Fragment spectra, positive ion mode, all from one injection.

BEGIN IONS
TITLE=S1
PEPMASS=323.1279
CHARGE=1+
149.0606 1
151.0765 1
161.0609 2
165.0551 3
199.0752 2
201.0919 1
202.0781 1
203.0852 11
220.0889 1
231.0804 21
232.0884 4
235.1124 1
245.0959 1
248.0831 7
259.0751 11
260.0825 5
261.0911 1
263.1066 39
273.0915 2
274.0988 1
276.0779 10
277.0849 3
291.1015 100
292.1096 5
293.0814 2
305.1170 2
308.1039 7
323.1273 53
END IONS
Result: Assigned ions: 291.1015 C19H15O3+, 263.1066 C18H15O2+, 259.0751 C18H11O2+, 231.0804 C17H11O+. The ion is C20H19O4+. Retention 2.6 min.

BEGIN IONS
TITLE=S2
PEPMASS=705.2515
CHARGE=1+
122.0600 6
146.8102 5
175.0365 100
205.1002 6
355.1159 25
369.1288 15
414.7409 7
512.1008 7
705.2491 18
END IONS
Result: Unknown. Retention 2.9 min.

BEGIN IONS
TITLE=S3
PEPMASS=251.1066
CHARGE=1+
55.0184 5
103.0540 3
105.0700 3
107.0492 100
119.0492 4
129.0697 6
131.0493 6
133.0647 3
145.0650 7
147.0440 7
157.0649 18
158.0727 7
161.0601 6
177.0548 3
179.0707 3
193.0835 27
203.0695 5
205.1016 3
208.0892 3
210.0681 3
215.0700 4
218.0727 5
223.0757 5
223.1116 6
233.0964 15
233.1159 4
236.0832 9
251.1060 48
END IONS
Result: The ion is C17H15O2+. Retention 2.8 min.

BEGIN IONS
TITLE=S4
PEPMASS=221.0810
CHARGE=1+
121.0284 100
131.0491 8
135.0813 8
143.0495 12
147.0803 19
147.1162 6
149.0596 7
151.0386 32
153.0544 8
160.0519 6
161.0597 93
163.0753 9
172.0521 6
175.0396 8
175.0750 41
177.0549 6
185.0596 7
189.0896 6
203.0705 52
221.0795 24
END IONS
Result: Fragments: 203.0705 C12H11O3+, 175.0750 C11H11O2+, 161.0597 C10H9O2+, 121.0284 C7H5O2+. The ion is C12H13O4+. Retention 2.6 min.

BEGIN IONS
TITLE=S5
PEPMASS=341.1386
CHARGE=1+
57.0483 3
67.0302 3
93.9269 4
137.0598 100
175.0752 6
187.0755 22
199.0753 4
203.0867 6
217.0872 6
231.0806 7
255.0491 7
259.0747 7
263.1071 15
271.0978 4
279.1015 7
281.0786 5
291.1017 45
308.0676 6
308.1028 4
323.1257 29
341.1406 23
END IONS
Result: Fragments: 291.1017 C19H15O3+, 137.0598 C8H9O2+. The ion is C20H21O5+. Retention 2.7 min.

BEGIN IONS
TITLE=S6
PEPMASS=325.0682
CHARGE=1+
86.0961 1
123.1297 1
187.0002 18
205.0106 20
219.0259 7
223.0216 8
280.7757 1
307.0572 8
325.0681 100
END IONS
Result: Peaks explained: 223.0216 C8H8NaO6+, 205.0106 C8H6NaO5+. Ion C16H14NaO6+, likely [M+Na]+ of C16H14O6; structure open. Retention 2.7 min.

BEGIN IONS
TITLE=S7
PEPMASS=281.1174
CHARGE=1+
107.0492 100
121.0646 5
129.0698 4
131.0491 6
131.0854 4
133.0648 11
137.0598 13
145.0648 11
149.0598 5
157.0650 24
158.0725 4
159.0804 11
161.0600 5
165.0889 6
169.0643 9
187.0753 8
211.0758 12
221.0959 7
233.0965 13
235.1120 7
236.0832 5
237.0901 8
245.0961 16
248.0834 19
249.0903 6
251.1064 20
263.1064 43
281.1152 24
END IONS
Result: Assigned ions: 263.1064 C18H15O2+, 157.0650 C11H9O+, 107.0492 C7H7O+. The ion is C18H17O3+. Retention 2.8 min.

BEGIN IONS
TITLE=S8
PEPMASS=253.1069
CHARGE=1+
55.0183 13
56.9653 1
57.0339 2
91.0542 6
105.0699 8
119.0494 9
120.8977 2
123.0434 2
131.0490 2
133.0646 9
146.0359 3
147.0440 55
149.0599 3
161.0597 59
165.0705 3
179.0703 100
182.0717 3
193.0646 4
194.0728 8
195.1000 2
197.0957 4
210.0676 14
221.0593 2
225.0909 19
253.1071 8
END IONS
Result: Main product ions: 179.0703 C10H11O3+, 161.0597 C10H9O2+, 147.0440 C9H7O2+. The ion is C13H17O5+. Retention 2.7 min.
Candidates for C13H16O5 [M+H]+, with the chance of each: COc1cc(C=CC=O)ccc1OC(CO)CO (0.28); not listed (0.72)

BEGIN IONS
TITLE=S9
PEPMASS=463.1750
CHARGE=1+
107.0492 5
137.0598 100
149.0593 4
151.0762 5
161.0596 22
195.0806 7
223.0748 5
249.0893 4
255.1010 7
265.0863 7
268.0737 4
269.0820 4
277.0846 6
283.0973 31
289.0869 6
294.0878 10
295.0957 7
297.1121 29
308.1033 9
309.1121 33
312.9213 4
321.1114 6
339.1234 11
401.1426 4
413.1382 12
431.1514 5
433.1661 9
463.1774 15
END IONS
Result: Best ion formula, uncertain: C27H27O7+. This ion alone may not settle the call. Retention 2.7 min.

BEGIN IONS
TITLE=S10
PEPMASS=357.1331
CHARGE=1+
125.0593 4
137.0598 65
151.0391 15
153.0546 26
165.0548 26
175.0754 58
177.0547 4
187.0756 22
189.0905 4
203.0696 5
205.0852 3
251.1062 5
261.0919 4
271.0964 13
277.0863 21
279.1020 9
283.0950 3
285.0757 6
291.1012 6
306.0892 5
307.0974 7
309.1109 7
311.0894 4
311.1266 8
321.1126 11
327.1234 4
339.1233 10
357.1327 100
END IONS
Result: Assigned ions: 277.0863 C18H13O3+, 187.0756 C12H11O2+, 175.0754 C11H11O2+, 165.0548 C9H9O3+, 153.0546 C8H9O3+, 137.0598 C8H9O2+. The ion is C20H21O6+. Retention 2.8 min.

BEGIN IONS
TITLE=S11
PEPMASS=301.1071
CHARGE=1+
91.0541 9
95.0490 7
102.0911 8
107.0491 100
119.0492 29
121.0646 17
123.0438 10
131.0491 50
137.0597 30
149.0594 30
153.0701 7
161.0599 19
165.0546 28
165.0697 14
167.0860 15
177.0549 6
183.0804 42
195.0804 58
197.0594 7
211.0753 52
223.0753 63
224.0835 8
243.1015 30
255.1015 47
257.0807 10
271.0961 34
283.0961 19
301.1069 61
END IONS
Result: Assigned ions: 223.0753 C15H11O2+, 195.0804 C14H11O+, 107.0491 C7H7O+. The ion is C17H17O5+. Retention 2.8 min.

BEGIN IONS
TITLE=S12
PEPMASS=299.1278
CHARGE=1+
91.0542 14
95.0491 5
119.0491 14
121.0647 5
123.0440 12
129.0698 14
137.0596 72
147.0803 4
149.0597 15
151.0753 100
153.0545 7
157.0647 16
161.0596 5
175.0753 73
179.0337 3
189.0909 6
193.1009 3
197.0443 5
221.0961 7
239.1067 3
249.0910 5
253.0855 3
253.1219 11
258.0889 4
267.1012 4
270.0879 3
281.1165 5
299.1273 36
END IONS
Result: The ion is C18H19O4+. Retention 3.0 min.

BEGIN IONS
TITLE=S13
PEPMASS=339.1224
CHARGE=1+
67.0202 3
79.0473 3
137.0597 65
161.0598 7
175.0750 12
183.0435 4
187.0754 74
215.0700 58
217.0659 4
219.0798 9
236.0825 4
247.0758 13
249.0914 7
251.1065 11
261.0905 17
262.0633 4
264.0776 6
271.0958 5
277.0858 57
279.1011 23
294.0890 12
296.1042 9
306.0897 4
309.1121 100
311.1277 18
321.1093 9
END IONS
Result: Fragment formulas: 309.1121 C19H17O4+, 279.1011 C18H15O3+, 277.0858 C18H13O3+, 215.0700 C13H11O3+, 187.0754 C12H11O2+, 137.0597 C8H9O2+. The ion is C20H19O5+. Retention 2.7 min.

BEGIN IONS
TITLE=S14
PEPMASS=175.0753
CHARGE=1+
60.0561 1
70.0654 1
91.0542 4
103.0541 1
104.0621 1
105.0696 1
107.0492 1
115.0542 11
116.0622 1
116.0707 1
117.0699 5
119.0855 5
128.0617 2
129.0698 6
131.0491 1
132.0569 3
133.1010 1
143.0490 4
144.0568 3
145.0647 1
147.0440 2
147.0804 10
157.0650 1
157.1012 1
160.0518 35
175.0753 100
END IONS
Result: Main product ions: 147.0804 C10H11O+, 115.0542 C9H7+. The ion is C11H11O2+. Possibly an in-source product of S12. Retention 3.0 min.

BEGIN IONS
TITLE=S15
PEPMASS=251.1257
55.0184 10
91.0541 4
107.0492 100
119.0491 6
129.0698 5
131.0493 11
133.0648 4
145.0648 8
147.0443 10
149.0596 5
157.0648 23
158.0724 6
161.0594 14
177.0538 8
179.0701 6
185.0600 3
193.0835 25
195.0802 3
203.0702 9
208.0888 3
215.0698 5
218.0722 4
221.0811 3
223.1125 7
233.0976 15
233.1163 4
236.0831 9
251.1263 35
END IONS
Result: Unassigned. Retention 2.8 min.

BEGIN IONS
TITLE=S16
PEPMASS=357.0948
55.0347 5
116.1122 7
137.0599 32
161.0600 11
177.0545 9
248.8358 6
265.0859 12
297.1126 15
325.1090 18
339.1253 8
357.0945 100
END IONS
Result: Unknown. Retention 2.6 min.

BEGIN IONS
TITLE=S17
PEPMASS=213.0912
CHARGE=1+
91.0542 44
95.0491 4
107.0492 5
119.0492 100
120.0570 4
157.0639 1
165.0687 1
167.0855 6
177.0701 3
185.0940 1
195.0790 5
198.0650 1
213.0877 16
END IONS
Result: Fragment formulas: 167.0855 C13H11+, 119.0492 C8H7O+, 107.0492 C7H7O+, 91.0542 C7H7+. The ion is C14H13O2+. Likely class: Stilbenes. Retention 2.6 min.

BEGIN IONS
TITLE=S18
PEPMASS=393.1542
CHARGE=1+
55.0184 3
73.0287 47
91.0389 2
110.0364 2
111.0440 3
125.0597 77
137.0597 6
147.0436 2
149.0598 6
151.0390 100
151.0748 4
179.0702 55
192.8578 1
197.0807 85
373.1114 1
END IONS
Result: Fragments: 197.0807 C10H13O4+, 179.0702 C10H11O3+, 151.0390 C8H7O3+, 125.0597 C7H9O2+. The ion is C20H25O8+. Likely class: Organooxygen compounds. Retention 2.6 min.

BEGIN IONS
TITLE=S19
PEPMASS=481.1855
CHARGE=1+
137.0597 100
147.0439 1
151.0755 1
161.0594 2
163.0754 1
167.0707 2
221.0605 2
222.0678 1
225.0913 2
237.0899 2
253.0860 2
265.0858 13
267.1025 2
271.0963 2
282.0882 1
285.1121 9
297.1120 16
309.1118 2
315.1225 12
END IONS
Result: Fragment formulas: 297.1120 C18H17O4+, 265.0858 C17H13O3+, 137.0597 C8H9O2+. Best ion formula, uncertain: C27H29O8+. Retention 2.7 min.

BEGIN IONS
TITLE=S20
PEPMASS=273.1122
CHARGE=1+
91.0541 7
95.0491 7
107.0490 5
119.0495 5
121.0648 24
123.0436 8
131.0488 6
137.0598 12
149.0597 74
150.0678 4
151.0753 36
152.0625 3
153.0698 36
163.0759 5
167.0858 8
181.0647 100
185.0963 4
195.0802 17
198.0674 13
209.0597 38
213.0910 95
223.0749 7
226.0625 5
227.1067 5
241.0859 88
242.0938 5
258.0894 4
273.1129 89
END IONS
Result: Fragments: 241.0859 C15H13O3+, 213.0910 C14H13O2+, 209.0597 C14H9O2+, 181.0647 C13H9O+, 151.0753 C9H11O2+, 149.0597 C9H9O2+. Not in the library, but it fragments like Rhapontigenin (COc1ccc(C=Cc2cc(O)cc(O)c2)cc1O) offset by +14.0157 = +CH2. Likely C16H16O4, observed as [M+H]+. Probably one more CH2 (methylated form or homolog); the site is not known. The scaffold is a hypothesis. Retention 3.0 min.

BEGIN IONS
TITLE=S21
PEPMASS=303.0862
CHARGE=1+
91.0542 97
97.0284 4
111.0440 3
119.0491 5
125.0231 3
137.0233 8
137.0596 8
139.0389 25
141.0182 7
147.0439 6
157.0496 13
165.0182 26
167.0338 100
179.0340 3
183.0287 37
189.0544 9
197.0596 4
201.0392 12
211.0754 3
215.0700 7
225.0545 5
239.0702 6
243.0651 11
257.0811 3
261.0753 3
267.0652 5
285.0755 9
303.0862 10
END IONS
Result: Fragments: 183.0287 C8H7O5+, 167.0338 C8H7O4+, 91.0542 C7H7+. Ion C16H15O6+, likely [M+H]+ of C16H14O6; structure open. Retention 2.7 min.

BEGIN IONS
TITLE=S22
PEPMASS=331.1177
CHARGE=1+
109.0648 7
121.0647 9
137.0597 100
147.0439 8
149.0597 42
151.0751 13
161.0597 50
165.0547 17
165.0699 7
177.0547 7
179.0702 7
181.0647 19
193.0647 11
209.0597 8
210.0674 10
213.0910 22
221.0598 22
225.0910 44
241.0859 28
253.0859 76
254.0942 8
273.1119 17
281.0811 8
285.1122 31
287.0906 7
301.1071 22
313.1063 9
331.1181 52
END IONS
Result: Fragment formulas: 285.1122 C17H17O4+, 253.0859 C16H13O3+, 225.0910 C15H13O2+, 161.0597 C10H9O2+, 149.0597 C9H9O2+, 137.0597 C8H9O2+. Ion C18H19O6+, likely [M+H]+ of C18H18O6; structure open. Retention 2.9 min.
Candidates for C18H18O6 [M+H]+, with the chance of each: Ficusal, COc1cc(C2Oc3c(OC)cc(C=O)cc3C2CO)ccc1O (0.18); COc1cc(O)cc(C2Oc3c(OC)cc(C=O)cc3C2CO)c1 (0.05); 3,4-bis(4-hydroxy-3-methoxyphenyl)oxolan-2-one, COc1cc(C2COC(=O)C2c2ccc(O)c(OC)c2)ccc1O (0.05); not listed (0.72)

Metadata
Source given for the study: environmental samples
Acquired on: Q Exactive
Study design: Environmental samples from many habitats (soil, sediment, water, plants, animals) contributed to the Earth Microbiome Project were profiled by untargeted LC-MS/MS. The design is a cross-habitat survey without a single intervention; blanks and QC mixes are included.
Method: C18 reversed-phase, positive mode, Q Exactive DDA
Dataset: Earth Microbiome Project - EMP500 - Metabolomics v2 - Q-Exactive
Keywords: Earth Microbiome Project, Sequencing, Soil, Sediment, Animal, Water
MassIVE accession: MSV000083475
